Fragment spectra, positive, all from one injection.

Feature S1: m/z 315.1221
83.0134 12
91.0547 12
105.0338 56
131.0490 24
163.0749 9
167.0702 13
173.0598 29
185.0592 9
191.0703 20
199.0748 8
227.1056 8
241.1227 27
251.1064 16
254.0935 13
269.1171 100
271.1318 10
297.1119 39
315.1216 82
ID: Likely formula C18H18O5 ([M+H]+, ion C18H19O5+). CE 27.5.
Peak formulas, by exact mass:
83.0134 C4H3O2+
91.0547 C7H7+
105.0338 C7H5O+
131.0490 C9H7O+
163.0749 C10H11O2+
167.0702 C9H11O3+
173.0598 C11H9O2+
185.0592 C12H9O2+
191.0703 C11H11O3+
199.0748 C13H11O2+
241.1227 C16H17O2+
251.1064 C17H15O2+
254.0935 C16H14O3+•
269.1171 C17H17O3+
297.1119 C18H17O4+
315.1216 C18H19O5+ precursor

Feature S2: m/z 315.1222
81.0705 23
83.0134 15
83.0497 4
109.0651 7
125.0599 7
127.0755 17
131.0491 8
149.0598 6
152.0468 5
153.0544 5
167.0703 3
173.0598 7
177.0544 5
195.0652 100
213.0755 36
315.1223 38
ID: Likely formula C18H18O5 ([M+H]+, ion C18H19O5+). CE 27.5.
Peak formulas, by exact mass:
81.0705 C6H9+
83.0134 C4H3O2+
83.0497 C5H7O+
109.0651 C7H9O+
125.0599 C7H9O2+
127.0755 C7H11O2+
131.0491 C9H7O+
149.0598 C9H9O2+
153.0544 C8H9O3+
173.0598 C11H9O2+
177.0544 C10H9O3+
195.0652 C10H11O4+
213.0755 C10H13O5+
315.1223 C18H19O5+ precursor

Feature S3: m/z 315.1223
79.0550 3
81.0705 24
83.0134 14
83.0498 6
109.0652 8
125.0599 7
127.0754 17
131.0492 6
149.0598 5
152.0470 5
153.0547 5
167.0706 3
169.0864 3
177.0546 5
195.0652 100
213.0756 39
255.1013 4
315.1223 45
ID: Likely formula C18H18O5 ([M+H]+, ion C18H19O5+). CE 27.5.
Peak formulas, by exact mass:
81.0705 C6H9+
83.0134 C4H3O2+
83.0498 C5H7O+
109.0652 C7H9O+
125.0599 C7H9O2+
127.0754 C7H11O2+
131.0492 C9H7O+
149.0598 C9H9O2+
153.0547 C8H9O3+
177.0546 C10H9O3+
195.0652 C10H11O4+
213.0756 C10H13O5+
315.1223 C18H19O5+ precursor

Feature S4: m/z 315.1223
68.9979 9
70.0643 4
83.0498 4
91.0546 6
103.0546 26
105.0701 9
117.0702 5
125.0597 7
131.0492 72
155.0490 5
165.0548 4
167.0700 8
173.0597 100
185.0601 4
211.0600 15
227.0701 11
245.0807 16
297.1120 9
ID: Likely formula C18H18O5 ([M+H]+, ion C18H19O5+). CE 27.5.
Structure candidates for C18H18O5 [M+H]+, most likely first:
CC(=O)C1(O)C(=O)C(=C(O)C=Cc2ccccc2)C(=O)C1(C)C, p=0.14
CC1(C)C(=O)C(=C(O)C=Cc2ccccc2)C(=O)C(C)(O)C1=O (in silico), p=0.05
something else, p=0.81
Peak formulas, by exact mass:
68.9979 C3HO2+
83.0498 C5H7O+
91.0546 C7H7+
103.0546 C8H7+
105.0701 C8H9+
117.0702 C9H9+
125.0597 C7H9O2+
131.0492 C9H7O+
155.0490 C11H7O+
165.0548 C9H9O3+
167.0700 C9H11O3+
173.0597 C11H9O2+
211.0600 C10H11O5+
227.0701 C14H11O3+
245.0807 C14H13O4+
297.1120 C18H17O4+

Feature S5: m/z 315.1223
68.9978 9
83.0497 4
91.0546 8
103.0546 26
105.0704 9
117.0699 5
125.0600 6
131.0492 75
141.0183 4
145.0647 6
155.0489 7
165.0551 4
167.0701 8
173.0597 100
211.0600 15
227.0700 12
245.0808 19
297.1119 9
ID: Likely formula C18H18O5 ([M+H]+, ion C18H19O5+). CE 27.5.
Structure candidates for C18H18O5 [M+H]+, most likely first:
CC(=O)C1(O)C(=O)C(=C(O)C=Cc2ccccc2)C(=O)C1(C)C, p=0.14
CC1(C)C(=O)C(=C(O)C=Cc2ccccc2)C(=O)C(C)(O)C1=O (in silico), p=0.05
something else, p=0.81
Peak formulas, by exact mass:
68.9978 C3HO2+
83.0497 C5H7O+
91.0546 C7H7+
103.0546 C8H7+
105.0704 C8H9+
117.0699 C9H9+
125.0600 C7H9O2+
131.0492 C9H7O+
145.0647 C10H9O+
155.0489 C11H7O+
165.0551 C9H9O3+
167.0701 C9H11O3+
173.0597 C11H9O2+
211.0600 C10H11O5+
227.0700 C14H11O3+
245.0808 C14H13O4+
297.1119 C18H17O4+

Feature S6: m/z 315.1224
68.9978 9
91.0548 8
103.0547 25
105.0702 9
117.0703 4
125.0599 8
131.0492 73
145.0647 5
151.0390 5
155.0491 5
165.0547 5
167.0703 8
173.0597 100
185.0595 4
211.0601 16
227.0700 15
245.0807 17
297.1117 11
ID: Likely formula C18H18O5 ([M+H]+, ion C18H19O5+). CE 27.5.
Structure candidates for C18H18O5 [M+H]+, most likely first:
CC(=O)C1(O)C(=O)C(=C(O)C=Cc2ccccc2)C(=O)C1(C)C, p=0.14
CC1(C)C(=O)C(=C(O)C=Cc2ccccc2)C(=O)C(C)(O)C1=O (in silico), p=0.05
something else, p=0.81
Peak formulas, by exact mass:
68.9978 C3HO2+
91.0548 C7H7+
103.0547 C8H7+
105.0702 C8H9+
117.0703 C9H9+
125.0599 C7H9O2+
131.0492 C9H7O+
145.0647 C10H9O+
151.0390 C8H7O3+
155.0491 C11H7O+
165.0547 C9H9O3+
167.0703 C9H11O3+
173.0597 C11H9O2+
185.0595 C12H9O2+
211.0601 C10H11O5+
227.0700 C14H11O3+
245.0807 C14H13O4+
297.1117 C18H17O4+

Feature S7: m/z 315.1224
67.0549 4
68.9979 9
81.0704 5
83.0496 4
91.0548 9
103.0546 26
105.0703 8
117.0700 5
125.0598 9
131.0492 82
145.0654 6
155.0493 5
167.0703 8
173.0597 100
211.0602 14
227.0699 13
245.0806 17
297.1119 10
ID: Likely formula C18H18O5 ([M+H]+, ion C18H19O5+). CE 27.5.
Structure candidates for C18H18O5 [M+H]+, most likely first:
CC(=O)C1(O)C(=O)C(=C(O)C=Cc2ccccc2)C(=O)C1(C)C, p=0.14
CC1(C)C(=O)C(=C(O)C=Cc2ccccc2)C(=O)C(C)(O)C1=O (in silico), p=0.05
something else, p=0.81
Peak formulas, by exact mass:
67.0549 C5H7+
68.9979 C3HO2+
81.0704 C6H9+
83.0496 C5H7O+
91.0548 C7H7+
103.0546 C8H7+
105.0703 C8H9+
117.0700 C9H9+
125.0598 C7H9O2+
131.0492 C9H7O+
145.0654 C10H9O+
155.0493 C11H7O+
167.0703 C9H11O3+
173.0597 C11H9O2+
211.0602 C10H11O5+
227.0699 C14H11O3+
245.0806 C14H13O4+
297.1119 C18H17O4+

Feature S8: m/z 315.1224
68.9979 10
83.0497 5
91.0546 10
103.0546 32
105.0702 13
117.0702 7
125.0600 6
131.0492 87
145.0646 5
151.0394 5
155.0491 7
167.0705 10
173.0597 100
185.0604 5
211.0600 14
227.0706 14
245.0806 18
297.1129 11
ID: Likely formula C18H18O5 ([M+H]+, ion C18H19O5+). CE 27.5.
Structure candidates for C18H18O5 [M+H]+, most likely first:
CC(=O)C1(O)C(=O)C(=C(O)C=Cc2ccccc2)C(=O)C1(C)C, p=0.14
CC1(C)C(=O)C(=C(O)C=Cc2ccccc2)C(=O)C(C)(O)C1=O (in silico), p=0.05
something else, p=0.81
Peak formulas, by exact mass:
68.9979 C3HO2+
83.0497 C5H7O+
91.0546 C7H7+
103.0546 C8H7+
105.0702 C8H9+
117.0702 C9H9+
125.0600 C7H9O2+
131.0492 C9H7O+
145.0646 C10H9O+
151.0394 C8H7O3+
155.0491 C11H7O+
167.0705 C9H11O3+
173.0597 C11H9O2+
185.0604 C12H9O2+
211.0600 C10H11O5+
227.0706 C14H11O3+
245.0806 C14H13O4+
297.1129 C18H17O4+

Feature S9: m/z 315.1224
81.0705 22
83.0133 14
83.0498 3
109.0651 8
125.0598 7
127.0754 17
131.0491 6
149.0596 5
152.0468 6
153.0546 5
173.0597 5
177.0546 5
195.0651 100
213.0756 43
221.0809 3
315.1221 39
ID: Likely formula C18H18O5 ([M+H]+, ion C18H19O5+). CE 27.5.
Peak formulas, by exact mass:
81.0705 C6H9+
83.0133 C4H3O2+
109.0651 C7H9O+
125.0598 C7H9O2+
127.0754 C7H11O2+
131.0491 C9H7O+
149.0596 C9H9O2+
153.0546 C8H9O3+
173.0597 C11H9O2+
177.0546 C10H9O3+
195.0651 C10H11O4+
213.0756 C10H13O5+
315.1221 C18H19O5+ precursor

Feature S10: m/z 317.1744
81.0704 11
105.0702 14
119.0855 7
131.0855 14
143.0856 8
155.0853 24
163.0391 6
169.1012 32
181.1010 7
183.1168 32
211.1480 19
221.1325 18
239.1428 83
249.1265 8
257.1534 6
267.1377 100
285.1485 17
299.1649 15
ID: Likely formula C19H24O4 ([M+H]+, ion C19H25O4+). CE 27.5.
Peak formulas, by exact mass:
81.0704 C6H9+
105.0702 C8H9+
119.0855 C9H11+
131.0855 C10H11+
143.0856 C11H11+
155.0853 C12H11+
163.0391 C9H7O3+
169.1012 C13H13+
181.1010 C14H13+
183.1168 C14H15+
211.1480 C16H19+
221.1325 C17H17+
239.1428 C17H19O+
257.1534 C17H21O2+
267.1377 C18H19O2+
285.1485 C18H21O3+
299.1649 C19H23O3+

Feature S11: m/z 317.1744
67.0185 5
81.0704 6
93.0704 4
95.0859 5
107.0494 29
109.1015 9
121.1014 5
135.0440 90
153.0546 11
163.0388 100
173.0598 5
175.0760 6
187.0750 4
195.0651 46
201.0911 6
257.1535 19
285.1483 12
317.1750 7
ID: Composition C19H25O4+; not identified further. CE 27.5.
Peak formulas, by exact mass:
67.0185 C4H3O+
81.0704 C6H9+
93.0704 C7H9+
95.0859 C7H11+
107.0494 C7H7O+
109.1015 C8H13+
121.1014 C9H13+
135.0440 C8H7O2+
153.0546 C8H9O3+
163.0388 C9H7O3+
173.0598 C11H9O2+
175.0760 C11H11O2+
187.0750 C12H11O2+
195.0651 C10H11O4+
201.0911 C13H13O2+
257.1535 C17H21O2+
285.1483 C18H21O3+
317.1750 C19H25O4+ precursor

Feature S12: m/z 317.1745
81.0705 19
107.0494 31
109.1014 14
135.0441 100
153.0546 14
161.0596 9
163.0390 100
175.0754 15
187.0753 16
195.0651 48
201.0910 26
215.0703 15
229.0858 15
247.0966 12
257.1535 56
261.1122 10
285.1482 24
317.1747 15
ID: Composition C19H25O4+; not identified further. CE 27.5.
Peak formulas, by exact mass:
81.0705 C6H9+
107.0494 C7H7O+
109.1014 C8H13+
135.0441 C8H7O2+
153.0546 C8H9O3+
161.0596 C10H9O2+
163.0390 C9H7O3+
175.0754 C11H11O2+
187.0753 C12H11O2+
195.0651 C10H11O4+
201.0910 C13H13O2+
215.0703 C13H11O3+
229.0858 C14H13O3+
247.0966 C14H15O4+
257.1535 C17H21O2+
261.1122 C15H17O4+
285.1482 C18H21O3+
317.1747 C19H25O4+ precursor

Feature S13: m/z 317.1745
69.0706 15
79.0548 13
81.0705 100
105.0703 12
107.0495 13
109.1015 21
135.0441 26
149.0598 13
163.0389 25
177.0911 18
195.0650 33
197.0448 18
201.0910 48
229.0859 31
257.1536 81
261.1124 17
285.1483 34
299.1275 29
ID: Composition C19H25O4+; not identified further. CE 27.5.
Structure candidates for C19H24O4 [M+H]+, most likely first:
COC(=O)Cc1cc(O)cc2c1OC(C)(CCC=C(C)C)C=C2, p=0.24
C=C(C)C1CCC(C)=CC1c1c(O)cc(CC(=O)OC)cc1O, p=0.05
C=C(C)C1CCC(C)=CC1c1c(O)cc(O)cc1CC(=O)OC, p=0.03
something else, p=0.68
Peak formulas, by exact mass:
69.0706 C5H9+
79.0548 C6H7+
81.0705 C6H9+
105.0703 C8H9+
107.0495 C7H7O+
109.1015 C8H13+
135.0441 C8H7O2+
149.0598 C9H9O2+
163.0389 C9H7O3+
177.0911 C11H13O2+
195.0650 C10H11O4+
201.0910 C13H13O2+
229.0859 C14H13O3+
257.1536 C17H21O2+
261.1124 C15H17O4+
285.1483 C18H21O3+

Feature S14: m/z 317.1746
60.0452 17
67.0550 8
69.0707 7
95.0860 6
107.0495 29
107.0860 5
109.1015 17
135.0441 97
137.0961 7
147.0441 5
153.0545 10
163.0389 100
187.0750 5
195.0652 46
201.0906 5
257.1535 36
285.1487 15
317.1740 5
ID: Composition C19H25O4+; not identified further. CE 27.5.
Peak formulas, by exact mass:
67.0550 C5H7+
69.0707 C5H9+
95.0860 C7H11+
107.0495 C7H7O+
107.0860 C8H11+
109.1015 C8H13+
135.0441 C8H7O2+
137.0961 C9H13O+
147.0441 C9H7O2+
153.0545 C8H9O3+
163.0389 C9H7O3+
187.0750 C12H11O2+
195.0652 C10H11O4+
201.0906 C13H13O2+
257.1535 C17H21O2+
285.1487 C18H21O3+
317.1740 C19H25O4+ precursor

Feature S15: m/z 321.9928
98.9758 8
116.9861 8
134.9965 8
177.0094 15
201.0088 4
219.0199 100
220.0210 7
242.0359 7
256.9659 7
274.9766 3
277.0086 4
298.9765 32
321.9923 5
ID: Unknown. CE 27.5.

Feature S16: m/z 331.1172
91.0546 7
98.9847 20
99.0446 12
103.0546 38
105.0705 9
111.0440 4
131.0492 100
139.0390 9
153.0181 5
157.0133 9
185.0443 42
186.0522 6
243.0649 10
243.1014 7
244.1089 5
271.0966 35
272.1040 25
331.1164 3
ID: Ion formula probably C18H19O6+. CE 27.5.
Peak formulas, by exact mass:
91.0546 C7H7+
99.0446 C5H7O2+
103.0546 C8H7+
105.0705 C8H9+
131.0492 C9H7O+
139.0390 C7H7O3+
153.0181 C7H5O4+
157.0133 C6H5O5+
185.0443 C8H9O5+
243.0649 C14H11O4+
243.1014 C15H15O3+
271.0966 C16H15O4+
272.1040 C16H16O4+•
331.1164 C18H19O6+ precursor

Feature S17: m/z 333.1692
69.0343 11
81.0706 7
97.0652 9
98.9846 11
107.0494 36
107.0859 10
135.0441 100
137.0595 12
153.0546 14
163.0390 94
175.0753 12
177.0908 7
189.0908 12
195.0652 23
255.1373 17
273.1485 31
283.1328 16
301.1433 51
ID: Composition C19H25O5+; not identified further. CE 27.5.
Peak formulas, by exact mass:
69.0343 C4H5O+
81.0706 C6H9+
97.0652 C6H9O+
107.0494 C7H7O+
107.0859 C8H11+
135.0441 C8H7O2+
137.0595 C8H9O2+
153.0546 C8H9O3+
163.0390 C9H7O3+
175.0753 C11H11O2+
177.0908 C11H13O2+
189.0908 C12H13O2+
195.0652 C10H11O4+
255.1373 C17H19O2+
273.1485 C17H21O3+
283.1328 C18H19O3+
301.1433 C18H21O4+

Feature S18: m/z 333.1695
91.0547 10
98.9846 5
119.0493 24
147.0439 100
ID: Composition C19H25O5+; not identified further. CE 27.5.
Peak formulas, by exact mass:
91.0547 C7H7+
119.0493 C8H7O+
147.0439 C9H7O2+

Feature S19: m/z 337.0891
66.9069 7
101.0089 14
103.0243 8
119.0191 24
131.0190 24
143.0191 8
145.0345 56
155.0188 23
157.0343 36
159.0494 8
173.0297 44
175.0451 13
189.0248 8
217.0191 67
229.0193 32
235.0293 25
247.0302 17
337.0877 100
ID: Not annotated. CE 27.5.

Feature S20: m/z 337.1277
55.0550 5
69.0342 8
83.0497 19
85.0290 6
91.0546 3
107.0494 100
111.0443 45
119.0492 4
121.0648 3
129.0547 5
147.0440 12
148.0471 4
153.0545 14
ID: Composition C17H21O7+; not identified further. CE 27.5.
Peak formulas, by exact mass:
55.0550 C4H7+
69.0342 C4H5O+
83.0497 C5H7O+
85.0290 C4H5O2+
107.0494 C7H7O+
111.0443 C6H7O2+
129.0547 C6H9O3+
147.0440 C9H7O2+
153.0545 C8H9O3+

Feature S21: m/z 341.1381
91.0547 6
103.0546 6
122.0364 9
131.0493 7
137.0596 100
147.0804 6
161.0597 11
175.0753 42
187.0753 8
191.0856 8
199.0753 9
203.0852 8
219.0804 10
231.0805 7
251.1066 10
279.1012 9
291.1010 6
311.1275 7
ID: Composition C20H21O5+; not identified further. CE 27.5.
Peak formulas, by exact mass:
91.0547 C7H7+
103.0546 C8H7+
131.0493 C9H7O+
137.0596 C8H9O2+
147.0804 C10H11O+
161.0597 C10H9O2+
175.0753 C11H11O2+
187.0753 C12H11O2+
191.0856 C15H11+
199.0753 C13H11O2+
203.0852 C16H11+
219.0804 C16H11O+
231.0805 C17H11O+
251.1066 C17H15O2+
279.1012 C18H15O3+
291.1010 C19H15O3+
311.1275 C19H19O4+

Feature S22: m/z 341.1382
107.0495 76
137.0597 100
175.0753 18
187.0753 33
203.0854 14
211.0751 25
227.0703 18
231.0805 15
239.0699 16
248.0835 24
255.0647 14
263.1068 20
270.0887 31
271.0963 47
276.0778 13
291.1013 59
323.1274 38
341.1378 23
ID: Composition C20H21O5+; not identified further. CE 27.5.
Peak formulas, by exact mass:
107.0495 C7H7O+
137.0597 C8H9O2+
175.0753 C11H11O2+
187.0753 C12H11O2+
203.0854 C16H11+
211.0751 C14H11O2+
227.0703 C14H11O3+
231.0805 C17H11O+
239.0699 C15H11O3+
248.0835 C17H12O2+•
255.0647 C15H11O4+
263.1068 C18H15O2+
270.0887 C16H14O4+•
271.0963 C16H15O4+
276.0778 C18H12O3+•
291.1013 C19H15O3+
323.1274 C20H19O4+
341.1378 C20H21O5+ precursor

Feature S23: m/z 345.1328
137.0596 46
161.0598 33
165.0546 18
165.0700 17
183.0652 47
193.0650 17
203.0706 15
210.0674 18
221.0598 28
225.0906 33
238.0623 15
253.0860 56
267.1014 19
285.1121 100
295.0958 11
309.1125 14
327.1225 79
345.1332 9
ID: Likely formula C19H20O6 ([M+H]+, ion C19H21O6+). CE 27.5.
Peak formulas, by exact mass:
137.0596 C8H9O2+
161.0598 C10H9O2+
165.0546 C9H9O3+
165.0700 C13H9+
183.0652 C9H11O4+
193.0650 C14H9O+
203.0706 C12H11O3+
210.0674 C14H10O2+•
225.0906 C15H13O2+
238.0623 C15H10O3+•
253.0860 C16H13O3+
267.1014 C17H15O3+
285.1121 C17H17O4+
295.0958 C18H15O4+
309.1125 C19H17O4+
327.1225 C19H19O5+
345.1332 C19H21O6+ precursor

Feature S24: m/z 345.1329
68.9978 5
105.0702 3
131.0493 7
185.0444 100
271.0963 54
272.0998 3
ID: Likely formula C19H20O6 ([M+H]+, ion C19H21O6+). CE 27.5.
Peak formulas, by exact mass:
68.9978 C3HO2+
131.0493 C9H7O+
185.0444 C8H9O5+
271.0963 C16H15O4+

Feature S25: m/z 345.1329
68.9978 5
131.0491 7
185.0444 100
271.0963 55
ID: Likely formula C19H20O6 ([M+H]+, ion C19H21O6+). CE 27.5.
Peak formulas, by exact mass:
68.9978 C3HO2+
131.0491 C9H7O+
185.0444 C8H9O5+
271.0963 C16H15O4+

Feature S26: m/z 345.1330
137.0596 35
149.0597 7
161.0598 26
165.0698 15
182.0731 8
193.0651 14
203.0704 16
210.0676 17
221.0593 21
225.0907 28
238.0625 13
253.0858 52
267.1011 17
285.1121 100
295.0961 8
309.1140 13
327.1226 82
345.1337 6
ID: Likely formula C19H20O6 ([M+H]+, ion C19H21O6+). CE 27.5.
Peak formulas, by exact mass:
137.0596 C8H9O2+
149.0597 C9H9O2+
161.0598 C10H9O2+
165.0698 C13H9+
193.0651 C14H9O+
203.0704 C12H11O3+
210.0676 C14H10O2+•
225.0907 C15H13O2+
238.0625 C15H10O3+•
253.0858 C16H13O3+
267.1011 C17H15O3+
285.1121 C17H17O4+
295.0961 C18H15O4+
327.1226 C19H19O5+
345.1337 C19H21O6+ precursor

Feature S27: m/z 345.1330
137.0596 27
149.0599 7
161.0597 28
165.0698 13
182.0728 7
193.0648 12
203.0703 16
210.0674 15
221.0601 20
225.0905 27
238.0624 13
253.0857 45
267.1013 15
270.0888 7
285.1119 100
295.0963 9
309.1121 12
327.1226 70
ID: Likely formula C19H20O6 ([M+H]+, ion C19H21O6+). CE 27.5.
Peak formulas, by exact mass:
137.0596 C8H9O2+
149.0599 C9H9O2+
161.0597 C10H9O2+
165.0698 C13H9+
193.0648 C14H9O+
203.0703 C12H11O3+
210.0674 C14H10O2+•
225.0905 C15H13O2+
238.0624 C15H10O3+•
253.0857 C16H13O3+
267.1013 C17H15O3+
285.1119 C17H17O4+
295.0963 C18H15O4+
309.1121 C19H17O4+
327.1226 C19H19O5+

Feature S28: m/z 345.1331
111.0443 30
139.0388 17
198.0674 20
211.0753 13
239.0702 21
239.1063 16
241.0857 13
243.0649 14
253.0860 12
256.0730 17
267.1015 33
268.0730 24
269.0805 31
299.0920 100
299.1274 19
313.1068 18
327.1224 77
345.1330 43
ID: Likely formula C19H20O6 ([M+H]+, ion C19H21O6+). Class: 2-arylbenzofuran flavonoids. CE 27.5.
Peak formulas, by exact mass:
111.0443 C6H7O2+
139.0388 C7H7O3+
198.0674 C13H10O2+•
211.0753 C14H11O2+
239.0702 C15H11O3+
239.1063 C16H15O2+
241.0857 C15H13O3+
243.0649 C14H11O4+
253.0860 C16H13O3+
256.0730 C15H12O4+•
267.1015 C17H15O3+
268.0730 C16H12O4+•
269.0805 C16H13O4+
299.0920 C17H15O5+
299.1274 C18H19O4+
313.1068 C18H17O5+
327.1224 C19H19O5+
345.1330 C19H21O6+ precursor

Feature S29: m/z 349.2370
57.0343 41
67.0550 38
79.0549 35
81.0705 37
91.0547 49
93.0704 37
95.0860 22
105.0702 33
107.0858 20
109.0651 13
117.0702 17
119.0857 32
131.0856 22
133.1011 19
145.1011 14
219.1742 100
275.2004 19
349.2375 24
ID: Composition C21H33O4+; not identified further. CE 27.5.
Peak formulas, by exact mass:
57.0343 C3H5O+
67.0550 C5H7+
79.0549 C6H7+
81.0705 C6H9+
91.0547 C7H7+
93.0704 C7H9+
95.0860 C7H11+
105.0702 C8H9+
107.0858 C8H11+
109.0651 C7H9O+
117.0702 C9H9+
119.0857 C9H11+
131.0856 C10H11+
133.1011 C10H13+
145.1011 C11H13+
219.1742 C15H23O+
275.2004 C18H27O2+
349.2375 C21H33O4+ precursor

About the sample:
Species named by the depositors: Morella rubra
Acquired on: Q Exactive
Data set: Reference metabolome of Morella rubra, several tissues, redundant spectra removed
